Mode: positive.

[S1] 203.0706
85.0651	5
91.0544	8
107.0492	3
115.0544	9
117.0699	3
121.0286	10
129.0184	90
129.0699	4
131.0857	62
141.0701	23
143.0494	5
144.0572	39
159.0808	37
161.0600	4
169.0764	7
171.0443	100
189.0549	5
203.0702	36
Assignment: Ion formula C12H11O3+; adduct and structure open. Estimated probability 0.99. tR 6.1 min.
Assigned peaks: 91.0544 C7H7+ (C5H4O3 lost); 115.0544 C9H7+ (C3H4O3 lost); 121.0286 C7H5O2+ (C5H6O lost); 129.0699 C10H9+ (C2H2O3 lost); 131.0857 C10H11+ (C2O3 lost); 141.0701 C11H9+ (CH2O3 lost); 143.0494 C10H7O+ (C2H4O2 lost); 144.0572 C10H8O+•; 159.0808 C11H11O+ (CO2 lost); 161.0600 C10H9O2+ (C2H2O lost); 171.0443 C11H7O2+ (CH4O lost); 189.0549 C11H9O3+ (CH2 lost); 203.0702 C12H11O3+ (precursor)

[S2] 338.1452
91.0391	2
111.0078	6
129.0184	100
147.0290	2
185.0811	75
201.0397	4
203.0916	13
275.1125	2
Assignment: Ion C13H24NO9+, likely [M+NH4]+ of C13H20O9; structure open. Class: Carboxylic acids and derivatives. Estimated probability 0.99. tR 6.2 min.
Assigned peaks: 111.0078 C5H3O3+; 129.0184 C5H5O4+; 185.0811 C9H13O4+ (C4H11NO5 lost); 203.0916 C9H15O5+ (C4H9NO4 lost)
Chance of each structure for C13H20O9 [M+NH4]+: CCCCOC(=O)CC(O)(CC(=O)OC(C)C(=O)O)C(=O)O (in silico) 0.10; CCOC(=O)CC(O)(CC(=O)OCC(=O)OC)C(=O)OCC 0.04; something else 0.86

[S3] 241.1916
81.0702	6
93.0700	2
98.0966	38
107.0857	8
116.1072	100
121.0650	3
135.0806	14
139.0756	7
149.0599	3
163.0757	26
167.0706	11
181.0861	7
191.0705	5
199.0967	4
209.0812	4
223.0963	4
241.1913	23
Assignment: Ion C13H25N2O2+, likely [M+H]+ of C13H24N2O2; structure open. Estimated probability 0.90. tR 6.2 min.
Assigned peaks: 81.0702 C6H9+ (C7H16N2O2 lost); 98.0966 C6H12N+ (C7H13NO2 lost); 107.0857 C8H11+ (C5H14N2O2 lost); 116.1072 C6H14NO+ (C7H11NO lost); 139.0756 C8H11O2+ (C5H14N2 lost); 241.1913 C13H25N2O2+ (precursor)

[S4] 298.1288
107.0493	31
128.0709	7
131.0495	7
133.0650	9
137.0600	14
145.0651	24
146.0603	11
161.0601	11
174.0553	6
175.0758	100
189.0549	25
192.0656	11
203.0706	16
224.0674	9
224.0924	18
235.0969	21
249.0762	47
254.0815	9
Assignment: Ion formula C14H20NO6+; adduct and structure open. Estimated probability 1.00. tR 6.2 min.
Assigned peaks: 107.0493 C7H7O+ (C7H13NO5 lost); 131.0495 C9H7O+ (C5H13NO5 lost); 133.0650 C9H9O+ (C5H11NO5 lost); 137.0600 C8H9O2+ (C6H11NO4 lost); 145.0651 C10H9O+ (C4H11NO5 lost); 161.0601 C10H9O2+ (C4H11NO4 lost); 175.0758 C11H11O2+ (C3H9NO4 lost); 189.0549 C11H9O3+ (C3H11NO3 lost); 192.0656 C10H10NO3+ (C4H10O3 lost); 203.0706 C12H11O3+ (C2H9NO3 lost); 224.0924 C11H14NO4+ (C3H6O2 lost); 235.0969 C13H15O4+ (CH5NO2 lost); 249.0762 C13H13O5+ (CH7NO lost)

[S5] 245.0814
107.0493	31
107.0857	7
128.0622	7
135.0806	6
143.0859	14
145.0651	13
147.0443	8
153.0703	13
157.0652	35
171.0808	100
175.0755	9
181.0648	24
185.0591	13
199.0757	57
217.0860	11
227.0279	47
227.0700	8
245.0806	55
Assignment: Ion formula C14H13O4+; adduct and structure open. Estimated probability 1.00. tR 6.2 min.
Assigned peaks: 107.0493 C7H7O+ (C7H6O3 lost); 143.0859 C11H11+ (C3H2O4 lost); 145.0651 C10H9O+ (C4H4O3 lost); 147.0443 C9H7O2+ (C5H6O2 lost); 153.0703 C12H9+ (C2H4O4 lost); 157.0652 C11H9O+ (C3H4O3 lost); 171.0808 C12H11O+ (C2H2O3 lost); 175.0755 C11H11O2+ (C3H2O2 lost); 181.0648 C13H9O+ (CH2O2 + H2O lost); 185.0591 C12H9O2+ (C2H4O2 lost); 199.0757 C13H11O2+ (CH2O2 lost); 217.0860 C13H13O3+ (CO lost); 227.0700 C14H11O3+ (H2O lost); 245.0806 C14H13O4+ (precursor)

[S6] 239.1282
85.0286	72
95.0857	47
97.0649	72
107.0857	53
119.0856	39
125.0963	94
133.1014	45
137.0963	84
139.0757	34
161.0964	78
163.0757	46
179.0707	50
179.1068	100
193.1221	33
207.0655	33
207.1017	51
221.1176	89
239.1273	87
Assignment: Ion C13H19O4+, likely [M+H]+ of C13H18O4; structure open. Estimated probability 0.94. tR 6.3 min.
Assigned peaks: 85.0286 C4H5O2+ (C9H14O2 lost); 95.0857 C7H11+ (C6H8O4 lost); 97.0649 C6H9O+ (C7H10O3 lost); 107.0857 C8H11+ (C5H8O4 lost); 119.0856 C9H11+ (C4H8O4 lost); 125.0963 C8H13O+ (C5H6O3 lost); 133.1014 C10H13+ (C3H6O4 lost); 137.0963 C9H13O+ (C4H6O3 lost); 139.0757 C8H11O2+ (C5H8O2 lost); 161.0964 C11H13O+ (C2H6O3 lost); 163.0757 C10H11O2+ (C3H8O2 lost); 179.0707 C10H11O3+ (C3H8O lost); 179.1068 C11H15O2+ (C2H4O2 lost); 193.1221 C12H17O2+ (CH2O2 lost); 207.1017 C12H15O3+ (CH4O lost); 221.1176 C13H17O3+ (H2O lost); 239.1273 C13H19O4+ (precursor)

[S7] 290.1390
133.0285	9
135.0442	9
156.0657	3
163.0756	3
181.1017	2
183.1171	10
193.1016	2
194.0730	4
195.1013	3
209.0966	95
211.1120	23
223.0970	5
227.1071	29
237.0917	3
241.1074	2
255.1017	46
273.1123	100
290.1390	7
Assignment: Ion C16H20NO4+, likely [M+NH4]+ of C16H16O4; structure open. Estimated probability 0.89. tR 6.3 min.
Assigned peaks: 133.0285 C8H5O2+ (C8H15NO2 lost); 135.0442 C8H7O2+ (C8H13NO2 lost); 183.1171 C14H15+ (C2H5NO4 lost); 209.0966 C15H13O+ (CH7NO3 lost); 211.1120 C15H15O+ (CH5NO3 lost); 223.0970 C12H15O4+ (C4H5N lost); 227.1071 C15H15O2+ (CH5NO2 lost); 255.1017 C16H15O3+ (H2O + NH3 lost); 273.1123 C16H17O4+ (NH3 lost); 290.1390 C16H20NO4+ (precursor)

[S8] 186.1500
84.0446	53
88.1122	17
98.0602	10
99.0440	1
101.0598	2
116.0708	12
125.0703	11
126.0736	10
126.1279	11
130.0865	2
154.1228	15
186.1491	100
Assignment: Ion C10H20NO2+, likely [M+H]+ of C10H19NO2; structure open. Estimated probability 0.93. tR 6.4 min.
Assigned peaks: 84.0446 C4H6NO+ (C6H14O lost); 88.1122 C5H14N+ (C5H6O2 lost); 98.0602 C5H8NO+ (C5H12O lost); 116.0708 C5H10NO2+ (C5H10 lost); 126.1279 C8H16N+ (C2H4O2 lost); 154.1228 C9H16NO+ (CH4O lost); 186.1491 C10H20NO2+ (precursor)

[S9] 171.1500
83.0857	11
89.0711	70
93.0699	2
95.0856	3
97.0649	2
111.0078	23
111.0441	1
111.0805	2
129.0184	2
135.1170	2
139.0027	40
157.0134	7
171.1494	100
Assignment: Ion C9H19N2O+, likely [M+H]+ of C9H18N2O; structure open. Estimated probability 0.92. tR 6.4 min.
Assigned peaks: 83.0857 C6H11+ (C3H8N2O lost); 89.0711 C3H9N2O+ (C6H10 lost); 95.0856 C7H11+ (C2H8N2O lost); 171.1494 C9H19N2O+ (precursor)
Chance of each structure for C9H18N2O [M+H]+: 2-amino-N-cyclohexylpropanamide, CC(N)C(=O)NC1CCCCC1 0.06; 1-Cyclohexyl-3-ethylurea, CCNC(=O)NC1CCCCC1 0.05; something else 0.89

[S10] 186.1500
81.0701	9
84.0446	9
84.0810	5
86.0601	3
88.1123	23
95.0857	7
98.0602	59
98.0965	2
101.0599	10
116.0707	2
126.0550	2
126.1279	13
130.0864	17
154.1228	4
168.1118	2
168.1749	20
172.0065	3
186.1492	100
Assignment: Ion C10H20NO2+, likely [M+H]+ of C10H19NO2; structure open. Estimated probability 0.93. tR 6.5 min.
Assigned peaks: 81.0701 C6H9+ (C4H11NO2 lost); 84.0446 C4H6NO+ (C6H14O lost); 84.0810 C5H10N+ (C5H10O2 lost); 86.0601 C4H8NO+ (C6H12O lost); 88.1123 C5H14N+ (C5H6O2 lost); 95.0857 C7H11+ (C3H9NO2 lost); 98.0602 C5H8NO+ (C5H12O lost); 101.0599 C5H9O2+ (C5H11N lost); 126.1279 C8H16N+ (C2H4O2 lost); 130.0864 C6H12NO2+ (C4H8 lost); 154.1228 C9H16NO+ (CH4O lost); 186.1492 C10H20NO2+ (precursor)

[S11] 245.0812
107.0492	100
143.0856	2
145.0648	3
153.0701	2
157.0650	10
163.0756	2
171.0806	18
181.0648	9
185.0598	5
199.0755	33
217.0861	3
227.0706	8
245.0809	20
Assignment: Ion formula C14H13O4+; adduct and structure open. Estimated probability 1.00. tR 6.5 min.
Assigned peaks: 107.0492 C7H7O+ (C7H6O3 lost); 157.0650 C11H9O+ (C3H4O3 lost); 171.0806 C12H11O+ (C2H2O3 lost); 181.0648 C13H9O+ (CH2O2 + H2O lost); 185.0598 C12H9O2+ (C2H4O2 lost); 199.0755 C13H11O2+ (CH2O2 lost); 227.0706 C14H11O3+ (H2O lost); 245.0809 C14H13O4+ (precursor)

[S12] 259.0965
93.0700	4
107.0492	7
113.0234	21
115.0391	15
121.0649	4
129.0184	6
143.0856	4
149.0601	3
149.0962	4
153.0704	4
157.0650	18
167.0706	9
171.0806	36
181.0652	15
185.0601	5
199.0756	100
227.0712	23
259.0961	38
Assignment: Ion formula C15H15O4+; adduct and structure open. Estimated probability 1.00. tR 6.5 min.
Assigned peaks: 107.0492 C7H7O+ (C8H8O3 lost); 113.0234 C5H5O3+ (C10H10O lost); 115.0391 C5H7O3+ (C10H8O lost); 129.0184 C5H5O4+ (C10H10 lost); 143.0856 C11H11+ (C4H4O4 lost); 157.0650 C11H9O+ (C4H6O3 lost); 167.0706 C9H11O3+ (C6H4O lost); 171.0806 C12H11O+ (C3H4O3 lost); 181.0652 C13H9O+ (C2H6O3 lost); 185.0601 C12H9O2+ (C3H6O2 lost); 199.0756 C13H11O2+ (C2H4O2 lost); 227.0712 C14H11O3+ (CH4O lost); 259.0961 C15H15O4+ (precursor)

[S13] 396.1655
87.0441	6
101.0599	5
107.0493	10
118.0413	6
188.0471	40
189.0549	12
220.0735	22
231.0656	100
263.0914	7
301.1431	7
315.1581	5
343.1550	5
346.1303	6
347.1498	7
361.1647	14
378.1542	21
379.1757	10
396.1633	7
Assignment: Ion formula C19H26NO8+; adduct and structure open. Estimated probability 0.98. tR 6.6 min.
Assigned peaks: 87.0441 C4H7O2+; 101.0599 C5H9O2+; 107.0493 C7H7O+; 188.0471 C11H8O3+•; 189.0549 C11H9O3+; 220.0735 C12H12O4+•; 231.0656 C13H11O4+ (C6H15NO4 lost); 263.0914 C14H15O5+ (C5H11NO3 lost); 301.1431 C18H21O4+ (CH5NO4 lost); 346.1303 C18H20NO6+ (CH6O2 lost); 378.1542 C19H24NO7+ (H2O lost); 396.1633 C19H26NO8+ (precursor)

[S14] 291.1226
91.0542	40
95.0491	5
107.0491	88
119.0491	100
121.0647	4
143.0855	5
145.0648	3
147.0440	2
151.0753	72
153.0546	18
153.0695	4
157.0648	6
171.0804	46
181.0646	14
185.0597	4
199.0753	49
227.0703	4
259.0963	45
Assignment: Ion formula C16H19O5+; adduct and structure open. Estimated probability 0.98. tR 6.6 min.
Assigned peaks: 91.0542 C7H7+; 95.0491 C6H7O+ (C10H12O4 lost); 107.0491 C7H7O+ (C9H12O4 lost); 119.0491 C8H7O+ (C8H12O4 lost); 143.0855 C11H11+ (C5H8O5 lost); 151.0753 C9H11O2+ (C7H8O3 lost); 153.0546 C8H9O3+ (C8H10O2 lost); 157.0648 C11H9O+ (C5H10O4 lost); 171.0804 C12H11O+ (C4H8O4 lost); 181.0646 C13H9O+ (C3H10O4 lost); 199.0753 C13H11O2+ (C3H8O3 lost); 227.0703 C14H11O3+ (C2H8O2 lost); 259.0963 C15H15O4+ (CH4O lost)

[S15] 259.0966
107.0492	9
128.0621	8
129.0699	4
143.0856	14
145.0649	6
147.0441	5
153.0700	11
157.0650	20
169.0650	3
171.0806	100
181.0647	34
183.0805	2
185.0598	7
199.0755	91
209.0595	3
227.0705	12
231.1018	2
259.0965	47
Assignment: Ion formula C15H15O4+; adduct and structure open. Estimated probability 1.00. tR 6.6 min.
Assigned peaks: 107.0492 C7H7O+ (C8H8O3 lost); 143.0856 C11H11+ (C4H4O4 lost); 145.0649 C10H9O+ (C5H6O3 lost); 147.0441 C9H7O2+ (C6H8O2 lost); 153.0700 C12H9+ (C3H6O4 lost); 157.0650 C11H9O+ (C4H6O3 lost); 171.0806 C12H11O+ (C3H4O3 lost); 181.0647 C13H9O+ (C2H6O3 lost); 185.0598 C12H9O2+ (C3H6O2 lost); 199.0755 C13H11O2+ (C2H4O2 lost); 227.0705 C14H11O3+ (CH4O lost); 259.0965 C15H15O4+ (precursor)

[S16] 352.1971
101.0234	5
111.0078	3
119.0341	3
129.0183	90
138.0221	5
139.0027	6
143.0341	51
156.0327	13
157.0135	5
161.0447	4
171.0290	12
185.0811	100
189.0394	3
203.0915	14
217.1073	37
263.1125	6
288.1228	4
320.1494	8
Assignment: Ion C15H30NO8+, likely [M+NH4]+ of C15H26O8; structure open. Class: Carboxylic acids and derivatives. Estimated probability 0.97. tR 6.7 min.
Assigned peaks: 101.0234 C4H5O3+; 129.0183 C5H5O4+; 143.0341 C6H7O4+; 157.0135 C6H5O5+ (C9H25NO3 lost); 171.0290 C7H7O5+ (C8H23NO3 lost); 185.0811 C9H13O4+ (C6H17NO4 lost); 203.0915 C9H15O5+ (C6H15NO3 lost); 217.1073 C10H17O5+ (C5H13NO3 lost); 263.1125 C11H19O7+ (C4H11NO lost)

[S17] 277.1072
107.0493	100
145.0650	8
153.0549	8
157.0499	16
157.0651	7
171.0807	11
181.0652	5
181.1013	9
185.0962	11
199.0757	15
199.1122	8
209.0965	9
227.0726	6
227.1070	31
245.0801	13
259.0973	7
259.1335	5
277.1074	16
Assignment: Ion C15H17O5+, likely [M+H]+ of C15H16O5; structure open. Estimated probability 0.71. tR 6.8 min.
Assigned peaks: 107.0493 C7H7O+ (C8H10O4 lost); 145.0650 C10H9O+ (C5H8O4 lost); 153.0549 C8H9O3+ (C7H8O2 lost); 157.0499 C7H9O4+ (C8H8O lost); 157.0651 C11H9O+ (C4H8O4 lost); 171.0807 C12H11O+ (C3H6O4 lost); 181.0652 C13H9O+ (C2H8O4 lost); 181.1013 C14H13+ (CH4O5 lost); 185.0962 C13H13O+ (C2H4O4 lost); 199.0757 C13H11O2+ (C2H6O3 lost); 199.1122 C14H15O+ (CH2O4 lost); 259.0973 C15H15O4+ (H2O lost); 277.1074 C15H17O5+ (precursor)

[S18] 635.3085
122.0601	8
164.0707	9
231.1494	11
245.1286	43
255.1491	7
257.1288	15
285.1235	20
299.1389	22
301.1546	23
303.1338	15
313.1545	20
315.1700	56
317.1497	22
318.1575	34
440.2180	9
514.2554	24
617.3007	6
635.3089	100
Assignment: Ion formula C34H43N4O8+; adduct and structure open. Class: Tetrapyrroles and derivatives. Estimated probability 0.97. tR 6.8 min.
Assigned peaks: 122.0601 C7H8NO+; 164.0707 C9H10NO2+; 231.1494 C14H19N2O+; 245.1286 C14H17N2O2+; 255.1491 C16H19N2O+; 257.1288 C15H17N2O2+; 285.1235 C16H17N2O3+; 299.1389 C17H19N2O3+; 301.1546 C17H21N2O3+; 303.1338 C16H19N2O4+; 313.1545 C18H21N2O3+; 315.1700 C18H23N2O3+; 317.1497 C17H21N2O4+; 318.1575 C17H22N2O4+•; 440.2180 C24H30N3O5+ (C10H13NO3 lost); 514.2554 C27H36N3O7+ (C7H7NO lost); 635.3089 C34H43N4O8+ (precursor)

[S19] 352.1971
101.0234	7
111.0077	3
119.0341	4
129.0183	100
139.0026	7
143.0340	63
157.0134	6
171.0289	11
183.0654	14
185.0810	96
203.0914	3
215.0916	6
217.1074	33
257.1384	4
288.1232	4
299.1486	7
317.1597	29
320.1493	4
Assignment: Ion C15H30NO8+, likely [M+NH4]+ of C15H26O8; structure open. Class: Carboxylic acids and derivatives. Estimated probability 1.00. tR 6.9 min.
Assigned peaks: 101.0234 C4H5O3+; 129.0183 C5H5O4+; 143.0340 C6H7O4+; 157.0134 C6H5O5+ (C9H25NO3 lost); 171.0289 C7H7O5+ (C8H23NO3 lost); 183.0654 C9H11O4+ (C6H19NO4 lost); 185.0810 C9H13O4+ (C6H17NO4 lost); 217.1074 C10H17O5+ (C5H13NO3 lost); 299.1486 C15H23O6+ (2 H2O + NH3 lost); 317.1597 C15H25O7+ (H2O + NH3 lost)

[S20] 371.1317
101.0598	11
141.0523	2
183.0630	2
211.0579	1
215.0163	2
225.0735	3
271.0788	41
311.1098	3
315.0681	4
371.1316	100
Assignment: Ion C15H24NaO9+, likely [M+Na]+ of C15H24O9; structure open. Class: Carboxylic acids and derivatives. Estimated probability 0.99. tR 6.9 min.
Assigned peaks: 101.0598 C5H9O2+; 141.0523 C5H10NaO3+; 183.0630 C7H12NaO4+ (C8H12O5 lost); 215.0163 C6H8NaO7+ (C9H16O2 lost); 225.0735 C9H14NaO5+ (C6H10O4 lost); 271.0788 C10H16NaO7+ (C5H8O2 lost); 311.1098 C13H20NaO7+ (C2H4O2 lost); 315.0681 C11H16NaO9+ (C4H8 lost); 371.1316 C15H24NaO9+ (precursor)

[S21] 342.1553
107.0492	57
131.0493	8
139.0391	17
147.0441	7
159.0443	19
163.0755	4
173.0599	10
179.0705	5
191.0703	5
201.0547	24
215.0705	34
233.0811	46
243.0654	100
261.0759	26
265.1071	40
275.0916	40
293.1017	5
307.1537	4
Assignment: Ion C16H24NO7+, likely [M+NH4]+ of C16H20O7; structure open. Estimated probability 0.97. tR 6.9 min.
Assigned peaks: 107.0492 C7H7O+; 131.0493 C9H7O+; 139.0391 C7H7O3+; 147.0441 C9H7O2+ (C7H17NO5 lost); 159.0443 C10H7O2+ (C6H17NO5 lost); 163.0755 C10H11O2+ (C6H13NO5 lost); 173.0599 C11H9O2+ (C5H15NO5 lost); 179.0705 C10H11O3+ (C6H13NO4 lost); 191.0703 C11H11O3+ (C5H13NO4 lost); 215.0705 C13H11O3+ (C3H13NO4 lost); 233.0811 C13H13O4+ (C3H11NO3 lost); 243.0654 C14H11O4+ (C2H13NO3 lost); 261.0759 C14H13O5+ (C2H11NO2 lost); 265.1071 C14H17O5+ (C2H7NO2 lost); 275.0916 C15H15O5+ (CH9NO2 lost); 293.1017 C15H17O6+ (CH7NO lost)
Chance of each structure for C16H20O7 [M+NH4]+: COC(=O)C(Cc1ccc(O)cc1)CC(C(=O)OC)C(=O)OC (in silico) 0.19; something else 0.81

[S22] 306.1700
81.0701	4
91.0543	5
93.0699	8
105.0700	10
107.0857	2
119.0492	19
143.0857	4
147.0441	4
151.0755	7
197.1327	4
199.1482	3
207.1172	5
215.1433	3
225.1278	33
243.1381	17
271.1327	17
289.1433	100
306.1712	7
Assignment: Level 3: related to the [M+NH4]+ ion of 11a-Hydroxy-4,4,9-trimethyl-9-vinyl-1,2,3,4,9,10,11,11a-octahydrodibenzo[c,e]oxepine-5,7-dione, C=CC1(C)C=C2C(=O)OC(=O)C3=C(CCCC3(C)C)C2(O)CC1, with -C2H4 (-28.0313 Da). That gives C17H20O4 ([M+NH4]+). Treat the relationship as a lead only. tR 7.0 min.
Assigned peaks: 91.0543 C7H7+; 93.0699 C7H9+; 105.0700 C8H9+; 107.0857 C8H11+ (C9H13NO4 lost); 143.0857 C11H11+ (C6H13NO4 lost); 197.1327 C15H17+ (C2H7NO4 lost); 207.1172 C16H15+ (CH9NO4 lost); 225.1278 C16H17O+ (CH7NO3 lost); 243.1381 C16H19O2+ (CH5NO2 lost); 271.1327 C17H19O3+ (H2O + NH3 lost); 289.1433 C17H21O4+ (NH3 lost); 306.1712 C17H24NO4+ (precursor)

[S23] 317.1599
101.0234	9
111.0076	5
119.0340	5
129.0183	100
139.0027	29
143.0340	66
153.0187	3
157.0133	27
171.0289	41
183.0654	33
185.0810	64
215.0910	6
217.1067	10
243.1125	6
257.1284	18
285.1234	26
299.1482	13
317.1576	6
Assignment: Ion formula C15H25O7+; adduct and structure open. Class: Carboxylic acids and derivatives. Estimated probability 0.97. tR 7.0 min.
Assigned peaks: 101.0234 C4H5O3+; 111.0076 C5H3O3+; 119.0340 C4H7O4+ (C11H18O3 lost); 129.0183 C5H5O4+ (C10H20O3 lost); 143.0340 C6H7O4+ (C9H18O3 lost); 157.0133 C6H5O5+ (C9H20O2 lost); 171.0289 C7H7O5+ (C8H18O2 lost); 183.0654 C9H11O4+ (C6H14O3 lost); 185.0810 C9H13O4+ (C6H12O3 lost); 215.0910 C10H15O5+ (C5H10O2 lost); 217.1067 C10H17O5+ (C5H8O2 lost); 299.1482 C15H23O6+ (H2O lost); 317.1576 C15H25O7+ (precursor)

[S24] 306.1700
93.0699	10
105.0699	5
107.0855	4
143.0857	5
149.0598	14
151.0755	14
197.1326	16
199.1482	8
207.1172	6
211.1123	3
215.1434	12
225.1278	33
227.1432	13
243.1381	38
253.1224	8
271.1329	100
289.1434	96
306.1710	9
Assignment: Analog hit: 11a-Hydroxy-4,4,9-trimethyl-9-vinyl-1,2,3,4,9,10,11,11a-octahydrodibenzo[c,e]oxepine-5,7-dione | C=CC1(C)C=C2C(=O)OC(=O)C3=C(CCCC3(C)C)C2(O)CC1 | [M+NH4]+ | delta -28.0313 | -C2H4. Ion C17H24NO4+, neutral C17H20O4. The scaffold is a hypothesis. tR 7.0 min.
Assigned peaks: 93.0699 C7H9+; 105.0699 C8H9+; 107.0855 C8H11+ (C9H13NO4 lost); 143.0857 C11H11+ (C6H13NO4 lost); 197.1326 C15H17+ (C2H7NO4 lost); 207.1172 C16H15+ (CH9NO4 lost); 211.1123 C15H15O+ (C2H9NO3 lost); 225.1278 C16H17O+ (CH7NO3 lost); 227.1432 C16H19O+ (CH5NO3 lost); 243.1381 C16H19O2+ (CH5NO2 lost); 253.1224 C17H17O2+ (2 H2O + NH3 lost); 271.1329 C17H19O3+ (H2O + NH3 lost); 289.1434 C17H21O4+ (NH3 lost); 306.1710 C17H24NO4+ (precursor)

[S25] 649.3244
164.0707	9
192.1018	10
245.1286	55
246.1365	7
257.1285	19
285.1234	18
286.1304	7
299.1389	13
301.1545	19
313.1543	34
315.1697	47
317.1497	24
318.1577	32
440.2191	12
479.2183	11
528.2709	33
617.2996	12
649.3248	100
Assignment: Ion C35H45N4O8+, likely [M+H]+ of C35H44N4O8; structure open. Class: Tetrapyrroles and derivatives. Estimated probability 0.96. tR 7.1 min.
Assigned peaks: 164.0707 C9H10NO2+; 192.1018 C11H14NO2+; 245.1286 C14H17N2O2+; 246.1365 C14H18N2O2+•; 257.1285 C15H17N2O2+; 285.1234 C16H17N2O3+; 299.1389 C17H19N2O3+; 301.1545 C17H21N2O3+; 313.1543 C18H21N2O3+; 315.1697 C18H23N2O3+; 317.1497 C17H21N2O4+; 318.1577 C17H22N2O4+•; 440.2191 C24H30N3O5+; 479.2183 C27H31N2O6+ (C8H14N2O2 lost); 528.2709 C28H38N3O7+ (C7H7NO lost); 617.2996 C34H41N4O7+ (CH4O lost); 649.3248 C35H45N4O8+ (precursor)

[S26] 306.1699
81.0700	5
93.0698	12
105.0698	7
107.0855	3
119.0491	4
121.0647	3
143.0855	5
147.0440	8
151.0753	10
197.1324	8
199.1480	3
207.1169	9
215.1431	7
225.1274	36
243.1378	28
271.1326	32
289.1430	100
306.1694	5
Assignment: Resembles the [M+NH4]+ spectrum of 11a-Hydroxy-4,4,9-trimethyl-9-vinyl-1,2,3,4,9,10,11,11a-octahydrodibenzo[c,e]oxepine-5,7-dione (C=CC1(C)C=C2C(=O)OC(=O)C3=C(CCCC3(C)C)C2(O)CC1, m/z 334.2013); the precursor differs by -C2H4. So [M+NH4]+ of C17H20O4. The link is tentative. tR 7.1 min.
Assigned peaks: 93.0698 C7H9+; 105.0698 C8H9+; 107.0855 C8H11+ (C9H13NO4 lost); 143.0855 C11H11+ (C6H13NO4 lost); 197.1324 C15H17+ (C2H7NO4 lost); 207.1169 C16H15+ (CH9NO4 lost); 225.1274 C16H17O+ (CH7NO3 lost); 243.1378 C16H19O2+ (CH5NO2 lost); 271.1326 C17H19O3+ (H2O + NH3 lost); 289.1430 C17H21O4+ (NH3 lost); 306.1694 C17H24NO4+ (precursor)

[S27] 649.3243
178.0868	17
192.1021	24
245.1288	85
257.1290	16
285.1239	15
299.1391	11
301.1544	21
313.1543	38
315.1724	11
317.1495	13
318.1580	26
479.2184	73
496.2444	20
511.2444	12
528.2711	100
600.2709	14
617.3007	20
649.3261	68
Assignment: Ion C35H45N4O8+, likely [M+H]+ of C35H44N4O8; structure open. Class: Tetrapyrroles and derivatives. Estimated probability 0.96. tR 7.2 min.
Assigned peaks: 178.0868 C10H12NO2+; 192.1021 C11H14NO2+; 245.1288 C14H17N2O2+; 257.1290 C15H17N2O2+; 285.1239 C16H17N2O3+; 299.1391 C17H19N2O3+; 301.1544 C17H21N2O3+; 313.1543 C18H21N2O3+; 315.1724 C21H21N3+•; 317.1495 C17H21N2O4+; 318.1580 C17H22N2O4+•; 479.2184 C27H31N2O6+ (C8H14N2O2 lost); 496.2444 C27H34N3O6+ (C8H11NO2 lost); 511.2444 C28H35N2O7+ (C7H10N2O lost); 528.2711 C28H38N3O7+ (C7H7NO lost); 600.2709 C34H38N3O7+ (CH7NO lost); 649.3261 C35H45N4O8+ (precursor)

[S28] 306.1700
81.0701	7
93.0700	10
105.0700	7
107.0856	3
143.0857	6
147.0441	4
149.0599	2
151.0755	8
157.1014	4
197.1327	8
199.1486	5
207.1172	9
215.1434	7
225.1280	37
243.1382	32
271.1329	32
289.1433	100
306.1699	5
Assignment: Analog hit: 11a-Hydroxy-4,4,9-trimethyl-9-vinyl-1,2,3,4,9,10,11,11a-octahydrodibenzo[c,e]oxepine-5,7-dione | C=CC1(C)C=C2C(=O)OC(=O)C3=C(CCCC3(C)C)C2(O)CC1 | [M+NH4]+ | delta -28.0313 | -C2H4. Formula C17H20O4, [M+NH4]+. The formula is firmer than the structure. tR 7.2 min.
Assigned peaks: 93.0700 C7H9+; 105.0700 C8H9+; 107.0856 C8H11+ (C9H13NO4 lost); 143.0857 C11H11+ (C6H13NO4 lost); 157.1014 C12H13+ (C5H11NO4 lost); 197.1327 C15H17+ (C2H7NO4 lost); 207.1172 C16H15+ (CH9NO4 lost); 225.1280 C16H17O+ (CH7NO3 lost); 243.1382 C16H19O2+ (CH5NO2 lost); 271.1329 C17H19O3+ (H2O + NH3 lost); 289.1433 C17H21O4+ (NH3 lost); 306.1699 C17H24NO4+ (precursor)

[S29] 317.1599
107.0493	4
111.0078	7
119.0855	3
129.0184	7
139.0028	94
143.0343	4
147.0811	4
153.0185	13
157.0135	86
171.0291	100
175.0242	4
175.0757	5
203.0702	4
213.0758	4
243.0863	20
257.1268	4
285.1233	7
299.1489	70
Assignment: Ion formula C15H25O7+; adduct and structure open. Estimated probability 0.97. tR 7.3 min.
Assigned peaks: 111.0078 C5H3O3+; 129.0184 C5H5O4+ (C10H20O3 lost); 153.0185 C7H5O4+ (C8H20O3 lost); 157.0135 C6H5O5+ (C9H20O2 lost); 171.0291 C7H7O5+ (C8H18O2 lost); 203.0702 C12H11O3+ (C3H14O4 lost); 213.0758 C10H13O5+ (C5H12O2 lost); 243.0863 C11H15O6+ (C4H10O lost); 299.1489 C15H23O6+ (H2O lost)

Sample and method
Source given for the study: environmental samples
Mass spectrometer: Q Exactive
Study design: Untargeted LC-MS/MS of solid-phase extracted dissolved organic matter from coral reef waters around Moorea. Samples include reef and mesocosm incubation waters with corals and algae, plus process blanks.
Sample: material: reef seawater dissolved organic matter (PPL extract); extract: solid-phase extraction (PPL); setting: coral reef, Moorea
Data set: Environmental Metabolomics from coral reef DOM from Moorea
